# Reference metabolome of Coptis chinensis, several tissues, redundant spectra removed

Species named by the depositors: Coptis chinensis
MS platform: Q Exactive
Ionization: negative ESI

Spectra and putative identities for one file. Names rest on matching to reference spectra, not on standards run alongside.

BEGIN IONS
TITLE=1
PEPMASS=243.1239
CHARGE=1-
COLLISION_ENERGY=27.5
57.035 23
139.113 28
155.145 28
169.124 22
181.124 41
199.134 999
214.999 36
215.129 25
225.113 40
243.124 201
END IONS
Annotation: The ion is C12H19O5-.
Annotated peaks: 181.124: C11H17O2- (CH2O3 lost) | 199.134: C11H19O3- (CO2 lost) | 225.113: C12H17O4- (H2O lost) | 243.124: precursor

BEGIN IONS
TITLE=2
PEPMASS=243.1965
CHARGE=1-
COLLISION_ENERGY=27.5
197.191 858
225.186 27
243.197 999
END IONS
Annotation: The ion is C14H27O3-. Likely class: Fatty Acyls.
Annotated peaks: 197.191: C13H25O- (CH2O2 lost) | 243.197: precursor

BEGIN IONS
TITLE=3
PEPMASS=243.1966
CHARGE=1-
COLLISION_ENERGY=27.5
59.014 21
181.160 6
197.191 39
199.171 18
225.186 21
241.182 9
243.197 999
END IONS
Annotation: The ion is C14H27O3-. Likely class: Fatty Acyls.
Annotated peaks: 59.014: C2H3O2- (C12H24O lost) | 181.160: C12H21O- (C2H6O2 lost) | 197.191: C13H25O- (CH2O2 lost) | 199.171: C12H23O2- (C2H4O lost) | 225.186: C14H25O2- (H2O lost) | 243.197: precursor

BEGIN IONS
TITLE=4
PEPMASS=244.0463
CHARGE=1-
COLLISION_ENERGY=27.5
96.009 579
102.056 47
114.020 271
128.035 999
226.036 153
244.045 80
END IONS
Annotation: Likely formula C9H11NO7 ([M-H]-, ion C9H10NO7-). Likely class: Carboxylic acids and derivatives.
Annotated peaks: 96.009: C4H2NO2- (C5H8O5 lost) | 114.020: C4H4NO3- (C5H6O4 lost) | 128.035: C5H6NO3- (C4H4O4 lost) | 226.036: C9H8NO6- (H2O lost) | 244.045: precursor
Structure candidates for C9H11NO7 [M-H]-, most likely first: 0.28 2-(3-hydroxy-2,5-dioxopyrrolidin-1-yl)pentanedioic acid, O=C(O)CCC(C(=O)O)N1C(=O)CC(O)C1=O | 0.18 2-[[(Z)-3-carboxyprop-2-enoyl]amino]pentanedioic acid, O=C(O)C=CC(=O)NC(CCC(=O)O)C(=O)O | 0.54 not listed

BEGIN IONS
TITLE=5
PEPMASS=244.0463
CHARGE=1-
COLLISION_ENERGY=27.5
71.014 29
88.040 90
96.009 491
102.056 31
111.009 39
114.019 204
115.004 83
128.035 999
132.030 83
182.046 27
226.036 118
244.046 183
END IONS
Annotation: Likely formula C9H11NO7 ([M-H]-, ion C9H10NO7-). Likely class: Carboxylic acids and derivatives.
Annotated peaks: 88.040: C3H6NO2- (C6H4O5 lost) | 96.009: C4H2NO2- (C5H8O5 lost) | 114.019: C4H4NO3- (C5H6O4 lost) | 115.004: C4H3O4- (C5H7NO3 lost) | 128.035: C5H6NO3- (C4H4O4 lost) | 132.030: C4H6NO4- (C5H4O3 lost) | 226.036: C9H8NO6- (H2O lost) | 244.046: precursor
Structure candidates for C9H11NO7 [M-H]-, most likely first: 0.28 2-(3-hydroxy-2,5-dioxopyrrolidin-1-yl)pentanedioic acid, O=C(O)CCC(C(=O)O)N1C(=O)CC(O)C1=O | 0.18 2-[[(Z)-3-carboxyprop-2-enoyl]amino]pentanedioic acid, O=C(O)C=CC(=O)NC(CCC(=O)O)C(=O)O | 0.54 not listed

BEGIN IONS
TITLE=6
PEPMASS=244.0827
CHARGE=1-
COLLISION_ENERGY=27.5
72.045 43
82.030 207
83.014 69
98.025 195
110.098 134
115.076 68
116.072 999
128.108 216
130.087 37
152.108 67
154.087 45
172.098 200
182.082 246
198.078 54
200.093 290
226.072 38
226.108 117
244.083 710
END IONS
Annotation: The ion is C10H14NO6-.
Annotated peaks: 72.045: C3H6NO- (C7H8O5 lost) | 82.030: C4H4NO- (C6H10O5 lost) | 83.014: C4H3O2- (C6H11NO4 lost) | 98.025: C4H4NO2- (C6H10O4 lost) | 110.098: C7H12N- (C3H2O6 lost) | 115.076: C6H11O2- (C4H3NO4 lost) | 116.072: C5H10NO2- (C5H4O4 lost) | 128.108: C7H14NO- (C3O5 lost) | 154.087: C8H12NO2- (C2H2O4 lost) | 172.098: C8H14NO3- (C2O3 lost) | 182.082: C9H12NO3- (CH2O3 lost) | 198.078: C9H12NO4- (CH2O2 lost) | 200.093: C9H14NO4- (CO2 lost) | 244.083: precursor

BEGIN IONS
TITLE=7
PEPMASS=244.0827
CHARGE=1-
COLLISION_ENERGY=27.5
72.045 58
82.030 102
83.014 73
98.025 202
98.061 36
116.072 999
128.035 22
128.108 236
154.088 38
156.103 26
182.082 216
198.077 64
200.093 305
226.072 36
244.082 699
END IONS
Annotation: The ion is C10H14NO6-.
Annotated peaks: 72.045: C3H6NO- (C7H8O5 lost) | 82.030: C4H4NO- (C6H10O5 lost) | 83.014: C4H3O2- (C6H11NO4 lost) | 98.025: C4H4NO2- (C6H10O4 lost) | 116.072: C5H10NO2- (C5H4O4 lost) | 128.108: C7H14NO- (C3O5 lost) | 182.082: C9H12NO3- (CH2O3 lost) | 198.077: C9H12NO4- (CH2O2 lost) | 200.093: C9H14NO4- (CO2 lost) | 244.082: precursor

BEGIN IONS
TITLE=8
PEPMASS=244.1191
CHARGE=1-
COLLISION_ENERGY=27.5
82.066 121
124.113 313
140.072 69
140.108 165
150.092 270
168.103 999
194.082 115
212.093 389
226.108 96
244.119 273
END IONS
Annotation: The ion is C11H18NO5-. Likely class: Carboxylic acids and derivatives.
Annotated peaks: 82.066: C5H8N- (C6H10O5 lost) | 124.113: C8H14N- (C3H4O5 lost) | 140.072: C7H10NO2- (C4H8O3 lost) | 140.108: C8H14NO- (C3H4O4 lost) | 150.092: C9H12NO- (C2H6O4 lost) | 168.103: C9H14NO2- (C2H4O3 lost) | 194.082: C10H12NO3- (CH6O2 lost) | 212.093: C10H14NO4- (CH4O lost) | 226.108: C11H16NO4- (H2O lost) | 244.119: precursor

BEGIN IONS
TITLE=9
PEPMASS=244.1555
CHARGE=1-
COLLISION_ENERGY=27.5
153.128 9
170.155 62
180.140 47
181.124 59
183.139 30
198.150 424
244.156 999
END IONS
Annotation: The ion is C12H22NO4-.
Annotated peaks: 170.155: C10H20NO- (C2H2O3 lost) | 180.140: C11H18NO- (CH2O2 + H2O lost) | 181.124: C11H17O2- (CH5NO2 lost) | 183.139: C11H19O2- (CH3NO2 lost) | 198.150: C11H20NO2- (CH2O2 lost) | 244.156: precursor

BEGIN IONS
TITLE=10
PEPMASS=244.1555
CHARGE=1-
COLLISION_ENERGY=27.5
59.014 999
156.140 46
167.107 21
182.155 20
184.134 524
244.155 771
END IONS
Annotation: The ion is C12H22NO4-.
Annotated peaks: 59.014: C2H3O2- (C10H19NO2 lost) | 156.140: C9H18NO- (C3H4O3 lost) | 184.134: C10H18NO2- (C2H4O2 lost) | 244.155: precursor

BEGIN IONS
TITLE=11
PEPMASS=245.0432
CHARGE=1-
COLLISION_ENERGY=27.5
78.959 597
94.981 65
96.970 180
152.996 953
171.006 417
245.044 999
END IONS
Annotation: The ion is C6H14O8P-.
Annotated peaks: 78.959: O3P- (C6H14O5 lost) | 96.970: H2O4P- (C6H12O4 lost) | 152.996: C3H6O5P- (C3H8O3 lost) | 171.006: C3H8O6P- (C3H6O2 lost) | 245.044: precursor

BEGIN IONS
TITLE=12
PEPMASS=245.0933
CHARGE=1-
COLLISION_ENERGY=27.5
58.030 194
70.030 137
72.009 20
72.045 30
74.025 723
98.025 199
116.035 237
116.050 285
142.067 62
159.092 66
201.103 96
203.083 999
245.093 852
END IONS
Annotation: Putatively N-Acetyltryptophan (C13H14N2O3, [M-H]-): CC(=O)NC(Cc1c[nH]c2ccccc12)C(=O)O.
Annotated peaks: 58.030: C2H4NO- (C11H9NO2 lost) | 70.030: C3H4NO- (C10H9NO2 lost) | 72.009: C2H2NO2- (C11H11NO lost) | 72.045: C3H6NO- (C10H7NO2 lost) | 74.025: C2H4NO2- glycinate | 98.025: C4H4NO2- (C9H9NO lost) | 116.035: C4H6NO3- (C9H7N lost) | 116.050: C8H6N- (C5H7NO3 lost) | 142.067: C10H8N- (C3H5NO3 lost) | 159.092: C10H11N2- (C3H2O3 lost) | 201.103: C12H13N2O- (CO2 lost) | 203.083: C11H11N2O2- (C2H2O lost) | 245.093: precursor

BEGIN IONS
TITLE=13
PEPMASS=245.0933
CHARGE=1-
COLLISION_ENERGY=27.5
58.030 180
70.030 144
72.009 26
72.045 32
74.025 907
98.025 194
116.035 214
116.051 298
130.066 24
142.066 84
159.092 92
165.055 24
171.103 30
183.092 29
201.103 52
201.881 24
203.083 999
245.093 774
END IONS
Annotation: Level 2: N-Acetyltryptophan | C13H14N2O3 | [M-H]- | CC(=O)NC(Cc1c[nH]c2ccccc12)C(=O)O.
Annotated peaks: 58.030: C2H4NO- (C11H9NO2 lost) | 70.030: C3H4NO- (C10H9NO2 lost) | 72.009: C2H2NO2- (C11H11NO lost) | 72.045: C3H6NO- (C10H7NO2 lost) | 74.025: C2H4NO2- glycinate | 98.025: C4H4NO2- (C9H9NO lost) | 116.035: C4H6NO3- (C9H7N lost) | 116.051: C8H6N- (C5H7NO3 lost) | 130.066: C9H8N- (C4H5NO3 lost) | 142.066: C10H8N- (C3H5NO3 lost) | 159.092: C10H11N2- (C3H2O3 lost) | 183.092: C12H11N2- (CH2O3 lost) | 201.103: C12H13N2O- (CO2 lost) | 203.083: C11H11N2O2- (C2H2O lost) | 245.093: precursor

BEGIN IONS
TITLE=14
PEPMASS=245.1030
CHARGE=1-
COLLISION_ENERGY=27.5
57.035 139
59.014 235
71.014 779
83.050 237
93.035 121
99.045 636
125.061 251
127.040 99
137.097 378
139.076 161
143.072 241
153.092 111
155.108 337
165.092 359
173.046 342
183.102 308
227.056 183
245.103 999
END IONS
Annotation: Likely formula C11H18O6 ([M-H]-, ion C11H17O6-).
Annotated peaks: 57.035: C3H5O- (C8H12O5 lost) | 59.014: C2H3O2- (C9H14O4 lost) | 71.014: C3H3O2- (C8H14O4 lost) | 83.050: C5H7O- (C6H10O5 lost) | 93.035: C6H5O- (C5H12O5 lost) | 99.045: C5H7O2- (C6H10O4 lost) | 125.061: C7H9O2- (C4H8O4 lost) | 127.040: C6H7O3- (C5H10O3 lost) | 137.097: C9H13O- (C2H4O5 lost) | 139.076: C8H11O2- (C3H6O4 lost) | 143.072: C7H11O3- (C4H6O3 lost) | 153.092: C9H13O2- (C2H4O4 lost) | 155.108: C9H15O2- (C2H2O4 lost) | 165.092: C10H13O2- (CH4O4 lost) | 173.046: C7H9O5- (C4H8O lost) | 183.102: C10H15O3- (CH2O3 lost) | 245.103: precursor

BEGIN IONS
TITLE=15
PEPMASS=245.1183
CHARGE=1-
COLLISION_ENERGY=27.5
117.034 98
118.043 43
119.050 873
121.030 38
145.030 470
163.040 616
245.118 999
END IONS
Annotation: The ion is C15H17O3-.
Annotated peaks: 117.034: C8H5O- (C7H12O2 lost) | 119.050: C8H7O- (C7H10O2 lost) | 121.030: C7H5O2- (C8H12O lost) | 145.030: C9H5O2- (C6H12O lost) | 163.040: C9H7O3- (C6H10 lost) | 245.118: precursor

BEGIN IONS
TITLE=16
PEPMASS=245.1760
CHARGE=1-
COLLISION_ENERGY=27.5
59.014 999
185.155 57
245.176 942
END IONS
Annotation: Likely formula C13H26O4 ([M-H]-, ion C13H25O4-).
Annotated peaks: 59.014: C2H3O2- (C11H22O2 lost) | 185.155: C11H21O2- (C2H4O2 lost) | 245.176: precursor
Structure candidates for C13H26O4 [M-H]-, most likely first: 0.20 3,13-dihydroxytridecanoic acid, O=C(O)CC(O)CCCCCCCCCCO | 0.05 CCCCCCCC(O)CCC(O)CC(=O)O (in silico) | 0.04 3,12-dihydroxytridecanoic acid, CC(O)CCCCCCCCC(O)CC(=O)O | 0.71 not listed

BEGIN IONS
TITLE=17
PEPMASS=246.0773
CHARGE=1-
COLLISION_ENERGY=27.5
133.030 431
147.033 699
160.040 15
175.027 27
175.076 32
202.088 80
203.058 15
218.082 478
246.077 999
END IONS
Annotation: The ion is C13H12NO4-.
Annotated peaks: 133.030: C8H5O2- (C5H7NO2 lost) | 147.033: C8H5NO2-• | 175.076: C11H11O2- (C2HNO2 lost) | 202.088: C12H12NO2- (CO2 lost) | 218.082: C12H12NO3- (CO lost) | 246.077: precursor

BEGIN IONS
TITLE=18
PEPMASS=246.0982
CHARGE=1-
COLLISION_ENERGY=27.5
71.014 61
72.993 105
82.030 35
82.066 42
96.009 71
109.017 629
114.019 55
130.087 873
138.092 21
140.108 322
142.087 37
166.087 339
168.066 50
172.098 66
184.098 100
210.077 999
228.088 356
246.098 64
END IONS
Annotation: Likely formula C10H17NO6 ([M-H]-, ion C10H16NO6-). Likely class: Carboxylic acids and derivatives.
Annotated peaks: 71.014: C3H3O2- (C7H13NO4 lost) | 72.993: C2HO3- (C8H15NO3 lost) | 82.066: C5H8N- (C5H8O6 lost) | 96.009: C4H2NO2- (C6H14O4 lost) | 109.017: C5H3NO2-• | 114.019: C4H4NO3- (C6H12O3 lost) | 130.087: C6H12NO2- (C4H4O4 lost) | 140.108: C8H14NO- (C2H2O5 lost) | 166.087: C9H12NO2- (CH4O4 lost) | 168.066: C8H10NO3- (C2H6O3 lost) | 172.098: C8H14NO3- (C2H2O3 lost) | 184.098: C9H14NO3- (CH2O3 lost) | 210.077: C10H12NO4- (2 H2O lost) | 228.088: C10H14NO5- (H2O lost) | 246.098: precursor
Structure candidates for C10H17NO6 [M-H]-, most likely first: 0.23 CCC(C)C(NC(=O)CC(O)C(=O)O)C(=O)O | 0.05 CCC(C)C(NC(=O)C(O)CC(=O)O)C(=O)O (in silico) | 0.72 not listed

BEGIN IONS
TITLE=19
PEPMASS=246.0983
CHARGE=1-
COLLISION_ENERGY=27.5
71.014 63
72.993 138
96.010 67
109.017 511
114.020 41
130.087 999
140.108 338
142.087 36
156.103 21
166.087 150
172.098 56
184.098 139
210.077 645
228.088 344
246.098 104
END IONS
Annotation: Likely formula C10H17NO6 ([M-H]-, ion C10H16NO6-).
Annotated peaks: 71.014: C3H3O2- (C7H13NO4 lost) | 72.993: C2HO3- (C8H15NO3 lost) | 96.010: C4H2NO2- (C6H14O4 lost) | 109.017: C5H3NO2-• | 114.020: C4H4NO3- (C6H12O3 lost) | 130.087: C6H12NO2- (C4H4O4 lost) | 140.108: C8H14NO- (C2H2O5 lost) | 166.087: C9H12NO2- (CH4O4 lost) | 172.098: C8H14NO3- (C2H2O3 lost) | 184.098: C9H14NO3- (CH2O3 lost) | 210.077: C10H12NO4- (2 H2O lost) | 228.088: C10H14NO5- (H2O lost) | 246.098: precursor
Structure candidates for C10H17NO6 [M-H]-, most likely first: 0.23 CCC(C)C(NC(=O)CC(O)C(=O)O)C(=O)O | 0.05 CCC(C)C(NC(=O)C(O)CC(=O)O)C(=O)O (in silico) | 0.72 not listed

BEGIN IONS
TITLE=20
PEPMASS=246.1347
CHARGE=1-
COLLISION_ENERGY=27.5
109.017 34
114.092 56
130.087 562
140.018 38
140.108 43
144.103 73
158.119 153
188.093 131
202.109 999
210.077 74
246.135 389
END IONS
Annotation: Likely formula C11H21NO5 ([M-H]-, ion C11H20NO5-). Likely class: Carboxylic acids and derivatives.
Annotated peaks: 114.092: C6H12NO- (C5H8O4 lost) | 130.087: C6H12NO2- (C5H8O3 lost) | 140.108: C8H14NO- (C3H6O4 lost) | 144.103: C7H14NO2- (C4H6O3 lost) | 158.119: C8H16NO2- (C3H4O3 lost) | 188.093: C8H14NO4- (C3H6O lost) | 202.109: C9H16NO4- (C2H4O lost) | 246.135: precursor

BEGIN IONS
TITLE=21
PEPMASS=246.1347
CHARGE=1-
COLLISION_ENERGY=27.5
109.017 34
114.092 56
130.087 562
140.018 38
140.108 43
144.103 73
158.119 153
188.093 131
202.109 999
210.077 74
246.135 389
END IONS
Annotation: Likely formula C11H21NO5 ([M-H]-, ion C11H20NO5-). Likely class: Carboxylic acids and derivatives.
Annotated peaks: 114.092: C6H12NO- (C5H8O4 lost) | 130.087: C6H12NO2- (C5H8O3 lost) | 140.108: C8H14NO- (C3H6O4 lost) | 144.103: C7H14NO2- (C4H6O3 lost) | 158.119: C8H16NO2- (C3H4O3 lost) | 188.093: C8H14NO4- (C3H6O lost) | 202.109: C9H16NO4- (C2H4O lost) | 246.135: precursor

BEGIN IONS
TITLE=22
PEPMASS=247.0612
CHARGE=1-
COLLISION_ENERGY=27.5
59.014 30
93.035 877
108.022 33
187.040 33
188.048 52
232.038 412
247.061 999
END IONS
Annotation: Likely formula C13H12O5 ([M-H]-, ion C13H11O5-).
Annotated peaks: 93.035: C6H5O- (C7H6O4 lost) | 232.038: C12H8O5-• | 247.061: precursor

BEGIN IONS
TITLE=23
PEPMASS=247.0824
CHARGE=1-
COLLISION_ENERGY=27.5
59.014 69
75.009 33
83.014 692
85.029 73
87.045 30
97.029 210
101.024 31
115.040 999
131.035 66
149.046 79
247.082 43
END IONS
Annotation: Likely formula C10H16O7 ([M-H]-, ion C10H15O7-).
Annotated peaks: 59.014: C2H3O2- (C8H12O5 lost) | 83.014: C4H3O2- (C6H12O5 lost) | 85.029: C4H5O2- (C6H10O5 lost) | 97.029: C5H5O2- (C5H10O5 lost) | 115.040: C5H7O3- (C5H8O4 lost) | 131.035: C5H7O4- (C5H8O3 lost) | 149.046: C5H9O5- (C5H6O2 lost) | 247.082: precursor

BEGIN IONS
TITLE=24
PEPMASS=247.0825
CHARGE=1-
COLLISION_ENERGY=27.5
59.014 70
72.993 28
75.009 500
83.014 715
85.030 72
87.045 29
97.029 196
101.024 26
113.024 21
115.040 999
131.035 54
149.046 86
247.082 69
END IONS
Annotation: Likely formula C10H16O7 ([M-H]-, ion C10H15O7-).
Annotated peaks: 59.014: C2H3O2- (C8H12O5 lost) | 75.009: C2H3O3- (C8H12O4 lost) | 83.014: C4H3O2- (C6H12O5 lost) | 85.030: C4H5O2- (C6H10O5 lost) | 97.029: C5H5O2- (C5H10O5 lost) | 115.040: C5H7O3- (C5H8O4 lost) | 131.035: C5H7O4- (C5H8O3 lost) | 149.046: C5H9O5- (C5H6O2 lost) | 247.082: precursor

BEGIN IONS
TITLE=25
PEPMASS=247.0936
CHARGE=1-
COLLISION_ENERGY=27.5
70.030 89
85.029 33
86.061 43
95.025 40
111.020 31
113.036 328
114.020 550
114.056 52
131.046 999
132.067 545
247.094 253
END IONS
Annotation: The ion is C9H15N2O6-.
Annotated peaks: 70.030: C3H4NO- (C6H11NO5 lost) | 86.061: C4H8NO- (C5H7NO5 lost) | 95.025: C4H3N2O- (C5H12O5 lost) | 113.036: C4H5N2O2- (C5H10O4 lost) | 114.020: C4H4NO3- (C5H11NO3 lost) | 114.056: C5H8NO2- (C4H7NO4 lost) | 131.046: C4H7N2O3- (C5H8O3 lost) | 132.067: C5H10NO3- (C4H5NO3 lost) | 247.094: precursor

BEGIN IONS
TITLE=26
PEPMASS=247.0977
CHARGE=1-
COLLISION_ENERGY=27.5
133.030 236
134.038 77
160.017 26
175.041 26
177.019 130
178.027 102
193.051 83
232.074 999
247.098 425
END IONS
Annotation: Likely formula C14H16O4 ([M-H]-, ion C14H15O4-). Likely class: Cinnamic acids and derivatives.
Annotated peaks: 133.030: C8H5O2- (C6H10O2 lost) | 177.019: C9H5O4- (C5H10 lost) | 178.027: C9H6O4-• | 193.051: C10H9O4- (C4H6 lost) | 232.074: C13H12O4-• | 247.098: precursor
Structure candidates for C14H16O4 [M-H]-, most likely first: 0.07 C=CCCOC(=O)C=Cc1ccc(O)c(OC)c1 (in silico) | 0.03 C=CCCOC(=O)C=Cc1ccc(OC)c(O)c1 (in silico) | 0.90 not listed

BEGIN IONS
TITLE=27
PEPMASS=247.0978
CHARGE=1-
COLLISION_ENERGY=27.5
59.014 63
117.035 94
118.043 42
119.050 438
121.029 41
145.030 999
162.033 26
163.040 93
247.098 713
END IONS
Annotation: Likely formula C14H16O4 ([M-H]-, ion C14H15O4-). Likely class: Cinnamic acids and derivatives.
Annotated peaks: 59.014: C2H3O2- (C12H12O2 lost) | 117.035: C8H5O- (C6H10O3 lost) | 119.050: C8H7O- (C6H8O3 lost) | 121.029: C7H5O2- (C7H10O2 lost) | 145.030: C9H5O2- (C5H10O2 lost) | 163.040: C9H7O3- (C5H8O lost) | 247.098: precursor
Structure candidates for C14H16O4 [M-H]-, most likely first: 0.12 C=C(C)C(O)COC(=O)C=Cc1ccc(O)cc1 (in silico) | 0.04 oxan-2-yl (E)-3-(4-hydroxyphenyl)prop-2-enoate, O=C(C=Cc1ccc(O)cc1)OC1CCCCO1 | 0.84 not listed

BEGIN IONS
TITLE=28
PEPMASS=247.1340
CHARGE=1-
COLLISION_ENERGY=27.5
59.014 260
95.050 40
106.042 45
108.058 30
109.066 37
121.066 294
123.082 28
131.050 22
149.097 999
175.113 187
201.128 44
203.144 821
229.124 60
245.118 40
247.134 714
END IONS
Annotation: The ion is C15H19O3-. Likely class: Prenol lipids.
Annotated peaks: 59.014: C2H3O2- (C13H16O lost) | 95.050: C6H7O- (C9H12O2 lost) | 121.066: C8H9O- (C7H10O2 lost) | 149.097: C10H13O- (C5H6O2 lost) | 175.113: C12H15O- (C3H4O2 lost) | 201.128: C14H17O- (CH2O2 lost) | 203.144: C14H19O- (CO2 lost) | 229.124: C15H17O2- (H2O lost) | 247.134: precursor

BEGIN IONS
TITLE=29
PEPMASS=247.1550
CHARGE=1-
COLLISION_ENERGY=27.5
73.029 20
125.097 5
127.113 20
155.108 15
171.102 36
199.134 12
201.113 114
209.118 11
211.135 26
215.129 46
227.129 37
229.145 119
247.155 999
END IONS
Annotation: Likely formula C12H24O5 ([M-H]-, ion C12H23O5-).
Annotated peaks: 73.029: C3H5O2- (C9H18O3 lost) | 125.097: C8H13O- (C4H10O4 lost) | 127.113: C8H15O- (C4H8O4 lost) | 155.108: C9H15O2- (C3H8O3 lost) | 171.102: C9H15O3- (C3H8O2 lost) | 199.134: C11H19O3- (CH4O2 lost) | 201.113: C10H17O4- (C2H6O lost) | 211.135: C12H19O3- (2 H2O lost) | 215.129: C11H19O4- (CH4O lost) | 229.145: C12H21O4- (H2O lost) | 247.155: precursor
Structure candidates for C12H24O5 [M-H]-, most likely first: 0.12 O=C(O)CCCCCCCC(O)C(O)CCO (in silico) | 0.06 CC(O)C(O)C(O)CCCCCCCC(=O)O (in silico) | 0.82 not listed
